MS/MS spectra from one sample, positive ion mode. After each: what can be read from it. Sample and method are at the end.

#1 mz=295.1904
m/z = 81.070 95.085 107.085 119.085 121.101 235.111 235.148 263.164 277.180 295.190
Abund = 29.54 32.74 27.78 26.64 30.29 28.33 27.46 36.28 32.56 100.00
annotation = [C6H9+] [C7H11+] [C8H11+] [C9H11+] [C9H13+] - - [C16H23O3+ loss of CH4O] [C17H25O3+ loss of H2O] [C17H27O4+ precursor]
Best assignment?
The ion is C17H27O4+. (p = 0.99). Retention time: 9.4 min.

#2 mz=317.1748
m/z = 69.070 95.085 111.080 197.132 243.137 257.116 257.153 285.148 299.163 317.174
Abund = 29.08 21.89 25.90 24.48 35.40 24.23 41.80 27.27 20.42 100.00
annotation = [C5H9+] [C7H11+] [C7H11O+] [C15H17+] [C16H19O2+ loss of C3H6O2] [C16H17O3+ loss of C3H8O] [C17H21O2+ loss of C2H4O2] [C18H21O3+ loss of CH4O] [C19H23O3+ loss of H2O] [C19H25O4+ precursor]
Identity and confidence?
The ion is C19H25O4+. (p = 0.99). Retention time: 9.4 min.

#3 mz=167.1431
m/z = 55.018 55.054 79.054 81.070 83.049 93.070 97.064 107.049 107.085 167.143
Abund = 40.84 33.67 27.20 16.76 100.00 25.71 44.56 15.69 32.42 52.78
annotation = [C3H3O+] [C4H7+] [C6H7+ loss of C5H12O] [C6H9+ loss of C5H10O] [C5H7O+ loss of C6H12] [C7H9+ loss of C4H10O] [C6H9O+ loss of C5H10] - [C8H11+ loss of C3H8O] [C11H19O+ precursor]
What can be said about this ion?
The ion is C11H19O+. (p = 1.00). Retention time: 9.5 min.

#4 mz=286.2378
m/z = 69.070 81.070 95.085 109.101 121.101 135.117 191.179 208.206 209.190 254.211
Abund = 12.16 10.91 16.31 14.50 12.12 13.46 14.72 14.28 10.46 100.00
annotation = [C5H9+] [C6H9+] [C7H11+] [C8H13+] [C9H13+] [C10H15+] [C14H23+ loss of C2H9NO3] [C14H26N+ loss of C2H6O3] [C14H25O+ loss of C2H7NO2] [C15H28NO2+ loss of CH4O]
What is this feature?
C16H32NO3+; most likely C16H31NO3 as [M+H]+. No structure assigned. (p = 0.98). Retention time: 9.5 min.

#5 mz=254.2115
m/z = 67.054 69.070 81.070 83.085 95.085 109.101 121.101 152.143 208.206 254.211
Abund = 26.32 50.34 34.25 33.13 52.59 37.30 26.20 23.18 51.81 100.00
annotation = [C5H7+] [C5H9+] [C6H9+] [C6H11+] [C7H11+] [C8H13+] [C9H13+] [C10H18N+] [C14H26N+ loss of CH2O2] [C15H28NO2+ precursor]
Identity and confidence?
The ion is C15H28NO2+. (p = 0.99) May be an in-source fragment of scan 4. Retention time: 9.5 min.

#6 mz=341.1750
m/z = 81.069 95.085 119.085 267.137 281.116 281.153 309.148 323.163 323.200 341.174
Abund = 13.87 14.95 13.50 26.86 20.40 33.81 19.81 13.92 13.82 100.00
annotation = [C6H9+] [C7H11+] [C9H11+] [C18H19O2+ loss of C3H6O2] [C18H17O3+ loss of C3H8O] [C19H21O2+ loss of C2H4O2] [C20H21O3+ loss of CH4O] [C21H23O3+ loss of H2O] - [C21H25O4+ precursor]
Annotation?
The ion is C21H25O4+. (p = 1.00). Retention time: 9.5 min.

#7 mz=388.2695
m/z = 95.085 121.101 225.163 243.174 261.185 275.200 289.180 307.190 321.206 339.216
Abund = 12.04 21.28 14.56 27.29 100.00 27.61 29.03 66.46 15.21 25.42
annotation = [C7H11+] [C9H13+] [C17H21+] [C17H23O+] [C17H25O2+] [C18H27O2+] [C18H25O3+ loss of C2H13NO3] [C18H27O4+ loss of C2H11NO2] [C19H29O4+ loss of CH9NO2] [C19H31O5+ loss of CH7NO]
Which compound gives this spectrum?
C20H38NO6+; most likely C20H34O6 as [M+NH4]+. No structure assigned. (p = 0.98). Retention time: 9.5 min.

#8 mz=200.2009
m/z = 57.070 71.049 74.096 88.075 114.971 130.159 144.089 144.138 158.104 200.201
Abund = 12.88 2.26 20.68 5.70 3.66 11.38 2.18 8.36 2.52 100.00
annotation = [C4H9+] [C4H7O+] [C4H12N+] [C4H10NO+] - [C8H20N+ loss of C4H6O] - [C8H18NO+ loss of C4H8] - [C12H26NO+ precursor]
Annotation?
C12H26NO+; most likely C12H25NO as [M+H]+. No structure assigned. (p = 0.99). Retention time: 9.5 min.
Candidates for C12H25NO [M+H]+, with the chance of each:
- N,N-dibutylbutanamide, CCCCN(CCCC)C(=O)CCC: 0.23
- something else: 0.77

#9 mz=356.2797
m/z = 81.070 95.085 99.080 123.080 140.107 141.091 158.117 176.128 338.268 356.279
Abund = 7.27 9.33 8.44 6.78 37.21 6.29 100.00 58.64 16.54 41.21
annotation = - - - [C8H11O+] [C8H14NO+] - [C8H16NO2+] [C8H18NO3+] [C20H36NO3+ loss of H2O] [C20H38NO4+ precursor]
What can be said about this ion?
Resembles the [M+H]+ spectrum of a known compound (CC(C)CC1NC(=O)CCCCCCCC(C)OC(=O)CC1O, m/z 328.2482); the precursor differs by +C2H4. That gives C20H37NO4 ([M+H]+). The formula is firmer than the structure. Retention time: 9.5 min.

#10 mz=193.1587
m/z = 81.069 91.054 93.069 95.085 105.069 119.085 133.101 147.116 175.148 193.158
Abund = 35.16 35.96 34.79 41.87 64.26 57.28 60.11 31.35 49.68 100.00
annotation = [C6H9+] [C7H7+] [C7H9+] [C7H11+ loss of C6H10O] [C8H9+ loss of C5H12O] [C9H11+ loss of C4H10O] [C10H13+ loss of C3H8O] [C11H15+ loss of C2H6O] [C13H19+ loss of H2O] [C13H21O+ precursor]
Annotation?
The ion is C13H21O+. (p = 1.00). Retention time: 9.6 min.

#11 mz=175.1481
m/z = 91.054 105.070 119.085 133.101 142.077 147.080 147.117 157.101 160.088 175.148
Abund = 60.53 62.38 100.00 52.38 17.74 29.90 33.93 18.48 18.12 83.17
annotation = [C7H7+ loss of C6H12] [C8H9+ loss of C5H10] [C9H11+ loss of C4H8] [C10H13+ loss of C3H6] - - [C11H15+ loss of C2H4] - - [C13H19+ precursor]
Identity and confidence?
The ion is C13H19+. (p = 0.99). Retention time: 9.6 min.

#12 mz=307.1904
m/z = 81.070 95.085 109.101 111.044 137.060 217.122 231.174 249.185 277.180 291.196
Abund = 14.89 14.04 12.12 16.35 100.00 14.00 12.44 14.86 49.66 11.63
annotation = [C6H9+] [C7H11+] [C8H13+] [C6H7O2+] [C8H9O2+] [C14H17O2+ loss of C4H10O2] [C16H23O+ loss of C2H4O3] [C16H25O2+ loss of C2H2O2] - -
Identity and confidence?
The ion is C18H27O4+. (p = 0.97). Retention time: 9.6 min.

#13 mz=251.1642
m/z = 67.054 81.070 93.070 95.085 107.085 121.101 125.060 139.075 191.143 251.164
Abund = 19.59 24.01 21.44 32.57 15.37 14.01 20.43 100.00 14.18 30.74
annotation = [C5H7+] [C6H9+] [C7H9+] [C7H11+] [C8H11+] [C9H13+] [C7H9O2+] [C8H11O2+] [C13H19O+ loss of C2H4O2] [C15H23O3+ precursor]
What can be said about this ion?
The ion is C15H23O3+. (p = 1.00). Retention time: 9.6 min.

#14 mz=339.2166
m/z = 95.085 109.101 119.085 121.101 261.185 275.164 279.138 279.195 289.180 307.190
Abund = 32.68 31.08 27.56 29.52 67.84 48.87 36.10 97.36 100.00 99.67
annotation = [C7H11+] [C8H13+] [C9H11+] [C9H13+] [C17H25O2+ loss of C2H6O3] [C17H23O3+ loss of C2H8O2] - [C17H27O3+ loss of C2H4O2] [C18H25O3+ loss of CH6O2] [C18H27O4+ loss of CH4O]
Identity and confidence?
The ion is C19H31O5+. (p = 1.00). Retention time: 9.6 min.

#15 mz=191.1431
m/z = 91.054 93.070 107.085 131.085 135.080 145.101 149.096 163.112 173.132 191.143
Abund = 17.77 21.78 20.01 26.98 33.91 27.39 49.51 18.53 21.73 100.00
annotation = [C7H7+] [C7H9+ loss of C6H10O] [C8H11+ loss of C5H8O] [C10H11+ loss of C3H8O] [C9H11O+ loss of C4H8] [C11H13+ loss of C2H6O] [C10H13O+ loss of C3H6] [C11H15O+ loss of C2H4] [C13H17+ loss of H2O] [C13H19O+ precursor]
What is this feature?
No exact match. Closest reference: Dihydrojasmonic Acid, CCCCCC1C(=O)CCC1CC(=O)O ([M+H-2H2O]+ 177.1274), shifted by +14.0157 (+CH2). That gives C13H19O+. Reads as one more CH2 (methylated form or homolog). Treat the relationship as a lead only. Retention time: 9.6 min.

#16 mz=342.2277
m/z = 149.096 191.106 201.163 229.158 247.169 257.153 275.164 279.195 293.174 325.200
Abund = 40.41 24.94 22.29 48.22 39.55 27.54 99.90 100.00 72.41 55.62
annotation = [C10H13O+] - [C15H21+] [C16H21O+] [C16H23O2+ loss of C2H9NO3] [C17H21O2+ loss of CH11NO3] [C17H23O3+ loss of CH9NO2] [C17H27O3+ loss of CH5NO2] [C17H25O4+ loss of CH7NO] [C18H29O5+ loss of NH3]
Which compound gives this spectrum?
C18H32NO5+; most likely C18H28O5 as [M+NH4]+. No structure assigned. (p = 0.99). Retention time: 9.6 min.

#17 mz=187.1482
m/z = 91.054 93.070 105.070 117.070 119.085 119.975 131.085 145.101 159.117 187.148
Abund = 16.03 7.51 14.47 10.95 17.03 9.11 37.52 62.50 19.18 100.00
annotation = [C7H7+ loss of C7H12] [C7H9+ loss of C7H10] [C8H9+ loss of C6H10] [C9H9+ loss of C5H10] [C9H11+ loss of C5H8] - [C10H11+ loss of C4H8] [C11H13+ loss of C3H6] [C12H15+ loss of C2H4] [C14H19+ precursor]
What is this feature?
The ion is C14H19+. (p = 1.00). Retention time: 9.7 min.

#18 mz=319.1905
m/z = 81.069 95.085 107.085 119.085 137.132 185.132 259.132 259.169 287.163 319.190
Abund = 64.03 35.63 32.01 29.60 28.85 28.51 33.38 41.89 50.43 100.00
annotation = [C6H9+] [C7H11+] [C8H11+] [C9H11+] [C10H17+] [C14H17+] [C16H19O3+ loss of C3H8O] [C17H23O2+ loss of C2H4O2] [C18H23O3+ loss of CH4O] [C19H27O4+ precursor]
Which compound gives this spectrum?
The ion is C19H27O4+. (p = 1.00). Retention time: 9.7 min.

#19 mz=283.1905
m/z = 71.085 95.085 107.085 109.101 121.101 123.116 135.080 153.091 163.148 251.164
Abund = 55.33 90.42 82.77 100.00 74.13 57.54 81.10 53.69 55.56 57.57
annotation = [C5H11+] [C7H11+] [C8H11+] [C8H13+] [C9H13+] [C9H15+] [C9H11O+] [C9H13O2+] [C12H19+] [C15H23O3+ loss of CH4O]
What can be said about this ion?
The ion is C16H27O4+. (p = 1.00). Retention time: 9.7 min.

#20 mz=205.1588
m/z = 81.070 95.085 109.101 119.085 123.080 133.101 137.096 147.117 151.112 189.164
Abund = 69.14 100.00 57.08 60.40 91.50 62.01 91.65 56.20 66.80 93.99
annotation = [C6H9+] [C7H11+] [C8H13+ loss of C6H8O] [C9H11+ loss of C5H10O] [C8H11O+ loss of C6H10] [C10H13+ loss of C4H8O] [C9H13O+ loss of C5H8] [C11H15+ loss of C3H6O] [C10H15O+ loss of C4H6] -
Annotation?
The ion is C14H21O+. (p = 1.00). Retention time: 9.7 min.

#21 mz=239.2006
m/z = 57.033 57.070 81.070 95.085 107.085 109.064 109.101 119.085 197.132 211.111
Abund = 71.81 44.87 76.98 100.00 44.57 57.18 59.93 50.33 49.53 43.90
annotation = [C3H5O+] [C4H9+] [C6H9+] [C7H11+] [C8H11+] [C7H9O+] [C8H13+] [C9H11+] - -
Which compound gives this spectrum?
The ion is C15H27O2+. (p = 1.00). Retention time: 9.7 min.

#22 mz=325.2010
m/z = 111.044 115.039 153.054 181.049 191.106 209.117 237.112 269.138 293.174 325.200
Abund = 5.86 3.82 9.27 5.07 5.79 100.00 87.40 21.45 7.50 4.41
annotation = [C6H7O2+] - [C8H9O3+] [C9H9O4+] [C12H15O2+] [C12H17O3+] [C13H17O4+ loss of C5H12O] [C14H21O5+ loss of C4H8] [C17H25O4+ loss of CH4O] [C18H29O5+ precursor]
Identity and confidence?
Ion formula probably C18H29O5+. (p = 0.84). Retention time: 9.8 min.

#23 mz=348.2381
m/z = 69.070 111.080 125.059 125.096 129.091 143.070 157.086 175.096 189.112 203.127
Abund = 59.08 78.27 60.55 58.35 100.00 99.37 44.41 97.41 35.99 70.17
annotation = [C5H9+] [C7H11O+] [C7H9O2+] [C8H13O+] [C7H13O2+] [C7H11O3+] [C8H13O3+] [C8H15O4+] [C9H17O4+] [C10H19O4+]
What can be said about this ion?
C17H34NO6+; most likely C17H30O6 as [M+NH4]+. No structure assigned. (p = 0.74). Retention time: 9.8 min.

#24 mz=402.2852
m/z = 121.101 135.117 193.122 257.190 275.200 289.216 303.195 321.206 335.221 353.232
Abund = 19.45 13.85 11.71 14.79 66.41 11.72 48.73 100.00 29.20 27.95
annotation = [C9H13+] [C10H15+] [C12H17O2+] [C18H25O+] [C18H27O2+] [C19H29O2+] [C19H27O3+ loss of C2H13NO3] [C19H29O4+ loss of C2H11NO2] [C20H31O4+ loss of CH9NO2] [C20H33O5+ loss of CH7NO]
Identity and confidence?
C21H40NO6+; most likely C21H36O6 as [M+NH4]+. No structure assigned. (p = 0.99). Retention time: 9.8 min.

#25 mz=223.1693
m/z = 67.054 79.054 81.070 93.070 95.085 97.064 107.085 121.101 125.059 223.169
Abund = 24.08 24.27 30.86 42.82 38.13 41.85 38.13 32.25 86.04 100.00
annotation = [C5H7+] [C6H7+] [C6H9+] [C7H9+] [C7H11+] [C6H9O+] [C8H11+] [C9H13+] [C7H9O2+ loss of C7H14] [C14H23O2+ precursor]
What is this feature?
The ion is C14H23O2+. (p = 0.99). Retention time: 9.8 min.

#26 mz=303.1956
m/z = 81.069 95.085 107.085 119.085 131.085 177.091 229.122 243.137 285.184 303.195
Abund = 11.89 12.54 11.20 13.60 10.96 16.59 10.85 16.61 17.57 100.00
annotation = [C6H9+] [C7H11+] [C8H11+] [C9H11+] [C10H11+] [C11H13O2+] [C15H17O2+ loss of C4H10O] [C16H19O2+ loss of C3H8O] [C19H25O2+ loss of H2O] [C19H27O3+ precursor]
Best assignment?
The ion is C19H27O3+. (p = 0.99) May be an in-source fragment of scan 24. Retention time: 9.9 min.

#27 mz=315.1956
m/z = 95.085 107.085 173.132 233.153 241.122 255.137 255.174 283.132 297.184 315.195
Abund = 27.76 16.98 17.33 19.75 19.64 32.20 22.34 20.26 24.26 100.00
annotation = [C7H11+] [C8H11+] [C13H17+] [C15H21O2+ loss of C5H6O] [C16H17O2+ loss of C4H10O] [C17H19O2+ loss of C3H8O] [C18H23O+ loss of C2H4O2] - [C20H25O2+ loss of H2O] [C20H27O3+ precursor]
What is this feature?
The ion is C20H27O3+. (p = 1.00). Retention time: 9.9 min.

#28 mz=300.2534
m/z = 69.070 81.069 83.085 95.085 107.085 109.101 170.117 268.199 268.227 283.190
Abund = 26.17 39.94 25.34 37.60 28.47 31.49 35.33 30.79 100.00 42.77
annotation = [C5H9+] [C6H9+] [C6H11+] [C7H11+] [C8H11+] [C8H13+] [C9H16NO2+] - [C16H30NO2+ loss of CH4O] -
Best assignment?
The ion is C17H34NO3+. (p = 0.98). Retention time: 9.9 min.

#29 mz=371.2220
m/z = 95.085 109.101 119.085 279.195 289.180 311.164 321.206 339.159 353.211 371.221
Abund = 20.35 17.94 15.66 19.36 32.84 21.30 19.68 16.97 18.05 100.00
annotation = [C7H11+] [C8H13+] [C9H11+] [C17H27O3+ loss of C6H4O] [C18H25O3+ loss of C5H6O] [C20H23O3+ loss of C3H8O] [C19H29O4+ loss of C4H2] - [C23H29O3+ loss of H2O] [C23H31O4+ precursor]
Best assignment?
The ion is C23H31O4+. (p = 1.00). Retention time: 9.9 min.

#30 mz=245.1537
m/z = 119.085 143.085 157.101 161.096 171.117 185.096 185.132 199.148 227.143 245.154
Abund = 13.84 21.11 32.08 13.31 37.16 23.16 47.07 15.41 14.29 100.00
annotation = [C9H11+] [C11H11+] [C12H13+ loss of C4H8O2] [C11H13O+ loss of C5H8O] [C13H15+ loss of C3H6O2] [C13H13O+ loss of C3H8O] [C14H17+ loss of C2H4O2] [C15H19+ loss of CH2O2] [C16H19O+ loss of H2O] [C16H21O2+ precursor]
Best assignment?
The ion is C16H21O2+. (p = 1.00). Retention time: 9.9 min.

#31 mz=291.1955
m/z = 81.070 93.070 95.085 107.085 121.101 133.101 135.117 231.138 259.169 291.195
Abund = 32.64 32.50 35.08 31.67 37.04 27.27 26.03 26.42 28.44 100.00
annotation = [C6H9+] [C7H9+] [C7H11+] [C8H11+] [C9H13+] [C10H13+] [C10H15+] [C15H19O2+ loss of C3H8O] - [C18H27O3+ precursor]
Identity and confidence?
Level 3: related to the [M+H-H2O]+ ion of Walleminone, C=C1CC(O)C(O)C(C)C(=O)CC2C1CC2(C)C, with +C3H4O (+56.0262 Da). Ion formula C18H27O3+. The scaffold is a hypothesis. Retention time: 9.9 min.

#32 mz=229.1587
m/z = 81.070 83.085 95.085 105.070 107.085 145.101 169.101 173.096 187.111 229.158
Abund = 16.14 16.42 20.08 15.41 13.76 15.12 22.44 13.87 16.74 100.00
annotation = [C6H9+] [C6H11+] [C7H11+] [C8H9+] [C8H11+] [C11H13+ loss of C5H8O] [C13H13+ loss of C3H8O] [C12H13O+ loss of C4H8] [C13H15O+ loss of C3H6] [C16H21O+ precursor]
What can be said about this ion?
The ion is C16H21O+. (p = 1.00). Retention time: 9.9 min.

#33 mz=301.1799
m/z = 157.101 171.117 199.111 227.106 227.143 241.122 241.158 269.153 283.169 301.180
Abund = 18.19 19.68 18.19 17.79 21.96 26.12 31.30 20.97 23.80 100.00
annotation = [C12H13+] [C13H15+] [C14H15O+] [C15H15O2+ loss of C4H10O] [C16H19O+ loss of C3H6O2] [C16H17O2+ loss of C3H8O] [C17H21O+ loss of C2H4O2] [C18H21O2+ loss of CH4O] [C19H23O2+ loss of H2O] [C19H25O3+ precursor]
What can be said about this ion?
The ion is C19H25O3+. (p = 1.00). Retention time: 9.9 min.

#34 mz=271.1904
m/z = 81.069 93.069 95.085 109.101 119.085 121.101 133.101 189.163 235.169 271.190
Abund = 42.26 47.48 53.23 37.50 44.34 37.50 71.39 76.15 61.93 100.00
annotation = [C6H9+] [C7H9+] [C7H11+] [C8H13+] [C9H11+] [C9H13+] [C10H13+] [C14H21+ loss of CH6O4] [C15H23O2+ loss of 2 H2O] [C15H27O4+ precursor]
What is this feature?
The ion is C15H27O4+. Likely class: Fatty Acyls. (p = 1.00). Retention time: 9.9 min.

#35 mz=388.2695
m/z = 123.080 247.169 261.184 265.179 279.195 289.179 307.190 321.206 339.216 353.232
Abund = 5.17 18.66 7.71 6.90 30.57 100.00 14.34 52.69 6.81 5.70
annotation = [C8H11O+] - [C17H25O2+] - [C17H27O3+] [C18H25O3+ loss of C2H13NO3] [C18H27O4+ loss of C2H11NO2] [C19H29O4+ loss of CH9NO2] [C19H31O5+ loss of CH7NO] [C20H33O5+ loss of H2O + NH3]
Which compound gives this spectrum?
C20H38NO6+; most likely C20H34O6 as [M+NH4]+. No structure assigned. (p = 0.99). Retention time: 9.9 min.

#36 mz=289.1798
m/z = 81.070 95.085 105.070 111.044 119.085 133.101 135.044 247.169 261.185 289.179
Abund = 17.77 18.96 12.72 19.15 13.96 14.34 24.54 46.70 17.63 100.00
annotation = [C6H9+] [C7H11+] [C8H9+] [C6H7O2+] [C9H11+] [C10H13+] [C8H7O2+] [C16H23O2+ loss of C2H2O] [C17H25O2+ loss of CO] [C18H25O3+ precursor]
Which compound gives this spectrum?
The ion is C18H25O3+. (p = 1.00) Possibly an in-source product of scan 35. Retention time: 9.9 min.

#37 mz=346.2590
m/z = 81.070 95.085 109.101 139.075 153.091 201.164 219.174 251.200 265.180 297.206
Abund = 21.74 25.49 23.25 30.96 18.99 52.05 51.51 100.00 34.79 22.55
annotation = [C6H9+] [C7H11+] [C8H13+] [C8H11O2+] [C9H13O2+] [C15H21+] [C15H23O+] [C16H27O2+ loss of C2H9NO3] [C16H25O3+ loss of C2H11NO2] [C17H29O4+ loss of CH7NO]
Which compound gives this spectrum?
The ion is C18H36NO5+. (p = 1.00). Retention time: 9.9 min.

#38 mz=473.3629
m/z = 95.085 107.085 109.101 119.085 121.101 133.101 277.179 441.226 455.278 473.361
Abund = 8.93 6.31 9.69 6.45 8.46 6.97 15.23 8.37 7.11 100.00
annotation = [C7H11+] [C8H11+] [C8H13+] [C9H11+] [C9H13+] [C10H13+] [C17H25O3+] - - [C30H49O4+ precursor]
Annotation?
The ion is C30H49O4+. (p = 0.99). Retention time: 9.9 min.

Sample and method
Mass spectrometer: Orbitrap Fusion Lumos
Method: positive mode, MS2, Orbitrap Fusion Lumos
Material: algal extract mixed with marine dissolved organic matter
Project: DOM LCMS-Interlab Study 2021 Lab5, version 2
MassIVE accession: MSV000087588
